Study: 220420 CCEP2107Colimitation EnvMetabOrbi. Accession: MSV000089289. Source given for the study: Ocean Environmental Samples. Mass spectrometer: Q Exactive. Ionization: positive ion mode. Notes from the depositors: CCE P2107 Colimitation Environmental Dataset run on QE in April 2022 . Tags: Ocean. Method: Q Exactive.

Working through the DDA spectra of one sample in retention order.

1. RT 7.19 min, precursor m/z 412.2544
m/z 101.0598|100 C5H9O2+; 117.0547|25 C5H9O3+; 129.0911|60 C7H13O2+; 131.0703|5 C6H11O3+; 141.0911|16 C8H13O2+
What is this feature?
C18H38NO9+; most likely C18H34O9 as [M+NH4]+. No structure assigned. Class: Carboxylic acids and derivatives.

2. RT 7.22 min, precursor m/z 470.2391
m/z 150.0916|100 C9H12NO+; 311.1648|39 C20H23O3+; 329.1751|38 C20H25O4+; 357.1699|50 C21H25O5+; 375.1826|51; 385.1643|48 C22H25O6+ loss of CH11NO3; 403.1779|46; 417.1901|54 C23H29O7+ loss of 2 H2O + NH3; 421.1944|44; 435.2075|78
What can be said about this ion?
The ion is C23H36NO9+.

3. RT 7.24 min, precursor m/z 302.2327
m/z 81.0701|25 C6H9+; 83.0858|28 C6H11+; 95.0856|55 C7H11+; 97.1013|21 C7H13+; 109.1013|42 C8H13+; 175.1483|66 C13H19+; 193.1589|42 C13H21O+; 210.1854|70 C13H24NO+ loss of C3H8O3; 228.1962|100 C13H26NO2+ loss of C3H6O2; 285.2061|44 C16H29O4+ loss of NH3
Which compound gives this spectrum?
The ion is C16H32NO4+.

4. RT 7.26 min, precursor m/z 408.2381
m/z 131.0857|19 C10H11+; 211.1483|38 C16H19+; 255.1744|19 C18H23O+; 273.1851|52 C18H25O2+; 345.2070|16 C21H29O4+ loss of CH5NO2; 347.2221|100 C21H31O4+ loss of CH3NO2; 373.1648|26; 373.2025|16; 391.1750|27; 391.2139|16
What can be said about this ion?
C22H34NO6+; most likely C22H30O6 as [M+NH4]+. No structure assigned.

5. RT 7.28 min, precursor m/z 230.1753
m/z 93.0699|7 C7H9+; 97.0648|7 C6H9O+; 107.0855|9 C8H11+; 135.1167|39 C10H15+ loss of C2H9NO3; 152.1434|21 C10H18N+ loss of C2H6O3; 153.1273|23 C10H17O+ loss of C2H7NO2; 163.1117|8 C11H15O+ loss of CH9NO2; 170.1539|7 C10H20NO+ loss of C2H4O2; 180.1382|18 C11H18NO+ loss of CH6O2; 198.1488|100 C11H20NO2+ loss of CH4O
Best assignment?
C12H24NO3+; most likely C12H23NO3 as [M+H]+. No structure assigned. Class: Fatty Acyls.
